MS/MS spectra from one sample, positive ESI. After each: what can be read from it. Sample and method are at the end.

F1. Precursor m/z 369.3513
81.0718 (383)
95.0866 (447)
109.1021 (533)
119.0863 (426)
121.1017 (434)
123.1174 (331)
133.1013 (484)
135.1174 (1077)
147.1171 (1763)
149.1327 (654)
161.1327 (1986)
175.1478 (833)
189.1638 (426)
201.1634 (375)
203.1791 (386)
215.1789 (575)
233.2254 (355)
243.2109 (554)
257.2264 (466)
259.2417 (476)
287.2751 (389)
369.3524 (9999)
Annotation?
Ion formula C27H45+; adduct and structure open. Class: Steroids and steroid derivatives. Eluted at 10.7 min.
Fragment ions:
  95.0866 C7H11+
  109.1021 C8H13+
  119.0863 C9H11+
  121.1017 C9H13+
  123.1174 C9H15+
  133.1013 C10H13+
  135.1174 C10H15+
  147.1171 C11H15+
  149.1327 C11H17+
  161.1327 C12H17+
  175.1478 C13H19+ (loss of C14H26)
  189.1638 C14H21+ (loss of C13H24)
  201.1634 C15H21+ (loss of C12H24)
  203.1791 C15H23+ (loss of C12H22)
  215.1789 C16H23+ (loss of C11H22)
  233.2254 C17H29+ (loss of C10H16)
  243.2109 C18H27+ (loss of C9H18)
  257.2264 C19H29+ (loss of C8H16)
  259.2417 C19H31+ (loss of C8H14)
  287.2751 C21H35+ (loss of C6H10)
  369.3524 precursor

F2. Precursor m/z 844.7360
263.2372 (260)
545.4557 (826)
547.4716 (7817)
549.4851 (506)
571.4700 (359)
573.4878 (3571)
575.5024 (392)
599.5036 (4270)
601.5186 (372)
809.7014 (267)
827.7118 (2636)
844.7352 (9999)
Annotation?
Level 3: TG 50:4 | C53H94O6 | [M+NH4]+. Eluted at 9.9 min.
Fragment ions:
  545.4557 C35H61O4+
  547.4716 C35H63O4+
  549.4851 C35H65O4+
  571.4700 C37H63O4+
  573.4878 C37H65O4+
  575.5024 C37H67O4+
  599.5036 C39H67O4+
  601.5186 C39H69O4+
  827.7118 C53H95O6+ (loss of NH3)
  844.7352 precursor

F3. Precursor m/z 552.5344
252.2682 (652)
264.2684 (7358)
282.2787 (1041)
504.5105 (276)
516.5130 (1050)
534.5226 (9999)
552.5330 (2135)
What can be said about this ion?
Level 3: Cer 18:1;O2/17:0 | C35H69NO3 | [M+H]+. Eluted at 7.3 min.
Fragment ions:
  252.2682 C17H34N+
  264.2684 C18H34N+
  282.2787 C18H36NO+
  516.5130 C35H66NO+ (loss of 2 H2O)
  534.5226 C35H68NO2+ (loss of H2O)
  552.5330 precursor

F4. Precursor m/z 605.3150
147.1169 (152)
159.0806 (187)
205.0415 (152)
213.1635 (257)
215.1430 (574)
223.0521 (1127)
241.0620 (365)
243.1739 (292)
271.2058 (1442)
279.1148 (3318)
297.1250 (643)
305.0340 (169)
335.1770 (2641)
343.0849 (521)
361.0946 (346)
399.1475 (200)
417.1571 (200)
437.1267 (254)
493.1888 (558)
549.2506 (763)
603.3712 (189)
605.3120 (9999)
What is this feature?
Level 3: C33H50O6P2 | [M+H]+ | Bis (2,4-di-tert-butylphenyl) pentaerythritol diphosphite or isomer | CC(C)(C)c1ccc(OP2OCC3(CO2)COP(Oc2ccc(C(C)(C)C)cc2C(C)(C)C)OC3)c(C(C)(C)C)c1. Eluted at 7.3 min.
Fragment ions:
  159.0806 C11H11O+
  213.1635 C16H21+
  215.1430 C15H19O+
  223.0521 C11H12O3P+
  243.1739 C17H23O+
  271.2058 C19H27O+
  279.1148 C15H20O3P+
  605.3120 precursor

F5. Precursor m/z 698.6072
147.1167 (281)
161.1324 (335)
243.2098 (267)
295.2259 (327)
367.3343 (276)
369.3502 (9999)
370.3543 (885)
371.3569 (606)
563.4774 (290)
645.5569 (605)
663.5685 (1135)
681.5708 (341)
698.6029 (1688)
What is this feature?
C45H80NO4+; most likely C45H76O4 as [M+NH4]+. No structure assigned. Eluted at 8.8 min.
Fragment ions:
  369.3502 C27H45+
  645.5569 C45H73O2+ (loss of 2 H2O + NH3)
  663.5685 C45H75O3+ (loss of H2O + NH3)
  698.6029 precursor

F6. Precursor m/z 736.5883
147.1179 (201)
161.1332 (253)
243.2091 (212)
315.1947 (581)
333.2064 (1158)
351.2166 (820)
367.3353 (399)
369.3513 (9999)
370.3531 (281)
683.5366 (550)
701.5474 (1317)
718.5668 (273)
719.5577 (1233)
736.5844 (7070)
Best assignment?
C47H78NO5+; most likely C47H74O5 as [M+NH4]+. No structure assigned. Eluted at 7.4 min.
Fragment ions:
  315.1947 C20H27O3+
  333.2064 C20H29O4+
  351.2166 C20H31O5+
  369.3513 C27H45+
  683.5366 C47H71O3+ (loss of 2 H2O + NH3)
  701.5474 C47H73O4+ (loss of H2O + NH3)
  719.5577 C47H75O5+ (loss of NH3)
  736.5844 precursor

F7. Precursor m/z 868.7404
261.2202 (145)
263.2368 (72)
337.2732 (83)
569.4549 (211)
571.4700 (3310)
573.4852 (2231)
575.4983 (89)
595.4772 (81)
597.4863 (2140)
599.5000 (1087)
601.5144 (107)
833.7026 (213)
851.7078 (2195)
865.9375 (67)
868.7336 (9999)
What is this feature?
Lipid: TG 52:6 (C55H94O6, [M+NH4]+). Eluted at 9.8 min.
Fragment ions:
  261.2202 C18H29O+
  569.4549 C37H61O4+
  571.4700 C37H63O4+
  573.4852 C37H65O4+
  597.4863 C39H65O4+
  599.5000 C39H67O4+
  833.7026 C55H93O5+ (loss of H2O + NH3)
  851.7078 C55H95O6+ (loss of NH3)
  868.7336 precursor

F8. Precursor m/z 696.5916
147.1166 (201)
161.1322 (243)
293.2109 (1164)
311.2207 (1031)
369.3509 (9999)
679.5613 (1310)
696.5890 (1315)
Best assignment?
C45H78NO4+; most likely C45H74O4 as [M+NH4]+. No structure assigned. Class: Steroids and steroid derivatives. Eluted at 8.8 min.
Fragment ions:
  293.2109 C18H29O3+
  311.2207 C18H31O4+
  369.3509 C27H45+
  696.5890 precursor

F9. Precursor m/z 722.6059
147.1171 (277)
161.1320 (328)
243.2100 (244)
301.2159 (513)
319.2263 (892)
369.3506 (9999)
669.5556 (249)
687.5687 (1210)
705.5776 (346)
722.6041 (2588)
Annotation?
[M+NH4]+ of CE 20:4;O2, C47H76O4. Eluted at 8.6 min.
Fragment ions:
  301.2159 C20H29O2+
  319.2263 C20H31O3+
  369.3506 C27H45+
  687.5687 C47H75O3+ (loss of H2O + NH3)
  722.6041 precursor

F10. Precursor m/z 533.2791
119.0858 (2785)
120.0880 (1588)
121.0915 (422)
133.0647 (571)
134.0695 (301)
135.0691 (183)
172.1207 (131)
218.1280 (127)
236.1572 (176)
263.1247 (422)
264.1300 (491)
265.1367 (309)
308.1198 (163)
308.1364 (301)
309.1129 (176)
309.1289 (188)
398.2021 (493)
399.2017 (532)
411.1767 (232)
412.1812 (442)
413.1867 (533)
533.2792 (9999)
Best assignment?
Unassigned. Eluted at 3.1 min.

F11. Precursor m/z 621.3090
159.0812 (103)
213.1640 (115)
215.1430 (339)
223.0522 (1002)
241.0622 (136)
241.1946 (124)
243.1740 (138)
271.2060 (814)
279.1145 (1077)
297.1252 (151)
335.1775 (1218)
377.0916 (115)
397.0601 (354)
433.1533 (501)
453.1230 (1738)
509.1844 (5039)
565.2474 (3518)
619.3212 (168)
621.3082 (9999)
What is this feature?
C33H51O7P2+; most likely C33H50O7P2 as [M+H]+. No structure assigned. Eluted at 4.8 min.
Fragment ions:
  215.1430 C15H19O+
  223.0522 C11H12O3P+
  271.2060 C19H27O+
  397.0601 C17H19O7P2+
  433.1533 C19H31O7P2+ (loss of C14H20)
  453.1230 C21H27O7P2+ (loss of C12H24)
  509.1844 C25H35O7P2+ (loss of C8H16)
  565.2474 C29H43O7P2+ (loss of C4H8)
  621.3082 precursor
Candidates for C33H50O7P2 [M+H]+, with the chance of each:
  CC(C)(C)c1ccc(OP2OCC3(CO2)COP(=O)(Oc2ccc(C(C)(C)C)cc2C(C)(C)C)OC3)c(C(C)(C)C)c1 (0.30)
  CC(C)(C)c1ccc(OP2(=O)OCC3(CO2)COP(=O)(c2ccc(C(C)(C)C)cc2C(C)(C)C)OC3)c(C(C)(C)C)c1 (in silico) (0.04)
  other (0.66)

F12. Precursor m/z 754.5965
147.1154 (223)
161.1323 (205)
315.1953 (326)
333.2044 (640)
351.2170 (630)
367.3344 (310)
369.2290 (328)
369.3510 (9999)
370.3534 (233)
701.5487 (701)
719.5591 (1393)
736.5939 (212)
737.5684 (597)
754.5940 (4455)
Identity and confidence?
C47H80NO6+; most likely C47H76O6 as [M+NH4]+. No structure assigned. Eluted at 6.9 min.
Fragment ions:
  333.2044 C20H29O4+
  351.2170 C20H31O5+
  369.3510 C27H45+
  701.5487 C47H73O4+ (loss of 2 H2O + NH3)
  719.5591 C47H75O5+ (loss of H2O + NH3)
  737.5684 C47H77O6+ (loss of NH3)
  754.5940 precursor
Candidates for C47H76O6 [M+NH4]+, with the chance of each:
  CCCCCC(C=CC1C2CC(OO2)C1CC=CCCCC(=O)OC1CCC2(C)C(=CCC3C2CCC2(C)C(C(C)CCCC(C)C)CCC32)C1)OO (0.09)
  CCCCCC(O)C=CC1C(=O)CC(O)C1CC(=O)CCCCC(=O)OC1CCC2(C)C(=CCC3C2CCC2(C)C(C(C)CCCC(C)C)CCC32)C1 (in silico) (0.08)
  CCCCCC=CCC(C=CC1C2CC(OO2)C1CCCC(=O)OC1CCC2(C)C(=CCC3C2CCC2(C)C(C(C)CCCC(C)C)CCC32)C1)OO (0.06)
  CCCCCC=CC=CC1CC(C(CC=CCCCC(=O)OC2CCC3(C)C(=CCC4C3CCC3(C)C(C(C)CCCC(C)C)CCC43)C2)OO)OO1 (0.04)
  other (0.73)

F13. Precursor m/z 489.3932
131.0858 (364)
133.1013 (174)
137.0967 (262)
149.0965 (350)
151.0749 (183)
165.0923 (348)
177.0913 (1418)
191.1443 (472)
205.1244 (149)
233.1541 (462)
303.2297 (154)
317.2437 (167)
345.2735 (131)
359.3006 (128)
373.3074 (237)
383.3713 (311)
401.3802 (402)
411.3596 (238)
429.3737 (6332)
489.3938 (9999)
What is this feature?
Ion formula C31H53O4+; adduct and structure open. Eluted at 5.8 min.
Fragment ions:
  131.0858 C10H11+
  137.0967 C9H13O+
  149.0965 C10H13O+
  165.0923 C10H13O2+
  177.0913 C11H13O2+
  191.1443 C13H19O+
  233.1541 C15H21O2+
  401.3802 C28H49O+ (loss of C3H4O3)
  429.3737 C29H49O2+ (loss of C2H4O2)
  489.3938 precursor

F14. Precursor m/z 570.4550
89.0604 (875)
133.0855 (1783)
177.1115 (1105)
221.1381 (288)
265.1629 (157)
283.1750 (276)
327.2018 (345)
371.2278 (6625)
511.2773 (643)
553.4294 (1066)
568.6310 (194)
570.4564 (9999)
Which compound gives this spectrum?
C29H64NO9+; most likely C29H60O9 as [M+NH4]+. No structure assigned. Eluted at 1.9 min.
Fragment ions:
  89.0604 C4H9O2+
  133.0855 C6H13O3+
  177.1115 C8H17O4+
  221.1381 C10H21O5+
  283.1750 C12H27O7+
  327.2018 C14H31O8+
  371.2278 C16H35O9+ (loss of C13H29N)
  553.4294 C29H61O9+ (loss of NH3)
  570.4564 precursor
Candidates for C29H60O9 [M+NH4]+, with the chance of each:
  CCCCCCCCCCCC(C)OCCOCCOCCOCCOCCOCCOCCOCCO (0.23)
  CCCCCCCCCCCCCOCCOCCOCCOCCOCCOCCOCCOCCO (0.06)
  CCCCCCC(CCCCCC)OCCOCCOCCOCCOCCOCCOCCOCCO (in silico) (0.03)
  other (0.68)

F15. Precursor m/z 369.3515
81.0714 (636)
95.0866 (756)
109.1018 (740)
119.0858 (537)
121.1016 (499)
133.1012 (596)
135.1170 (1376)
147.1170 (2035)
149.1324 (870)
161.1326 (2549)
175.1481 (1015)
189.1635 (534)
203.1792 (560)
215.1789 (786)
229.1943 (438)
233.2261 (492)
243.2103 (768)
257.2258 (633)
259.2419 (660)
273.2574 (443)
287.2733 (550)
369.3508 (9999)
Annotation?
Ion formula C27H45+; adduct and structure open. Eluted at 11.0 min.
Fragment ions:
  95.0866 C7H11+
  109.1018 C8H13+
  119.0858 C9H11+
  121.1016 C9H13+
  133.1012 C10H13+
  135.1170 C10H15+
  147.1170 C11H15+
  149.1324 C11H17+
  161.1326 C12H17+
  175.1481 C13H19+ (loss of C14H26)
  189.1635 C14H21+ (loss of C13H24)
  203.1792 C15H23+ (loss of C12H22)
  215.1789 C16H23+ (loss of C11H22)
  229.1943 C17H25+ (loss of C10H20)
  233.2261 C17H29+ (loss of C10H16)
  243.2103 C18H27+ (loss of C9H18)
  257.2258 C19H29+ (loss of C8H16)
  259.2419 C19H31+ (loss of C8H14)
  273.2574 C20H33+ (loss of C7H12)
  287.2733 C21H35+ (loss of C6H10)
  369.3508 precursor

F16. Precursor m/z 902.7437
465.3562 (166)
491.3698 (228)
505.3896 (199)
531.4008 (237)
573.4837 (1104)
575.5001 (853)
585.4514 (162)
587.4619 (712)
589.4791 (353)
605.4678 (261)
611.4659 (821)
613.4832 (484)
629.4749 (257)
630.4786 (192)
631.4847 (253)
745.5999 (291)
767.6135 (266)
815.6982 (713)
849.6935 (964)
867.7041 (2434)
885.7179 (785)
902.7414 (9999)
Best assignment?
Ion formula C55H100NO8+; adduct and structure open. Eluted at 8.4 min.
Fragment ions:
  465.3562 C28H49O5+
  491.3698 C37H47+
  505.3896 C31H53O5+
  575.5001 C37H67O4+
  585.4514 C37H61O5+
  605.4678 C36H63NO6+•
  613.4832 C39H65O5+
  629.4749 C39H65O6+
  631.4847 C38H65NO6+•
  745.5999 C46H81O7+ (loss of C9H19NO)
  849.6935 C55H93O6+ (loss of 2 H2O + NH3)
  867.7041 C55H95O7+ (loss of H2O + NH3)
  885.7179 C55H97O8+ (loss of NH3)
  902.7414 precursor

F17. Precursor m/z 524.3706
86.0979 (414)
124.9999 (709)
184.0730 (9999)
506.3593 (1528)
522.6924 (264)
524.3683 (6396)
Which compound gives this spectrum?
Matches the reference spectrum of LPC 18:0: C26H54NO7P, ion [M+H]+. Eluted at 2.2 min.
Fragment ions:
  184.0730 C5H15NO4P+
  506.3593 C26H53NO6P+ (loss of H2O)
  524.3683 precursor

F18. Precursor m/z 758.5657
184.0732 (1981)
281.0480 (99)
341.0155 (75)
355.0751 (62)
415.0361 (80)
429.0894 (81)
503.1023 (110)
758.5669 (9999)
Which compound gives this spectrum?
phosphatidylcholine; PC 34:2; C42H80NO8P; [M+H]+. Eluted at 14.8 min.
Fragment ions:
  184.0732 C5H15NO4P+
  758.5669 precursor

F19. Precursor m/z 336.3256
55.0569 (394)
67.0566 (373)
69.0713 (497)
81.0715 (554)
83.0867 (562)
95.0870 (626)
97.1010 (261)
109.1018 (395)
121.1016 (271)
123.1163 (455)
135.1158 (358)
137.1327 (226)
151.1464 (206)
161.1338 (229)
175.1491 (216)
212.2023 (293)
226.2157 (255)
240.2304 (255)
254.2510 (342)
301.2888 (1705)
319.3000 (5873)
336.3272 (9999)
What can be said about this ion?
Ion formula C22H42NO+; adduct and structure open. Eluted at 3.9 min.
Fragment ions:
  83.0867 C6H11+
  97.1010 C7H13+
  109.1018 C8H13+
  121.1016 C9H13+
  123.1163 C9H15+
  212.2023 C13H26NO+ (loss of C9H16)
  226.2157 C14H28NO+ (loss of C8H14)
  301.2888 C22H37+ (loss of H2O + NH3)
  319.3000 C22H39O+ (loss of NH3)
  336.3272 precursor

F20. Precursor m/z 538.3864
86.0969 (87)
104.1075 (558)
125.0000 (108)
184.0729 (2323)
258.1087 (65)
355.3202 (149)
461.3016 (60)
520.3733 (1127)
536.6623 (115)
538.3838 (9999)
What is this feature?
Level 3: LPC 19:0 | C27H56NO7P | [M+H]+. Eluted at 2.9 min.
Fragment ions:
  104.1075 C5H14NO+
  125.0000 C2H6O4P+
  184.0729 C5H15NO4P+
  355.3202 C22H43O3+ (loss of C5H14NO4P)
  520.3733 C27H55NO6P+ (loss of H2O)
  538.3838 precursor

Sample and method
Organism or sample type: Rattus norvegicus
Method: reversed phase LC-QTOF
Treatment: caloric restriction 40%
Material: plasma
Feeding state: Fed
Genotype: low capacity runner
Time: 52 weeks of diet
Data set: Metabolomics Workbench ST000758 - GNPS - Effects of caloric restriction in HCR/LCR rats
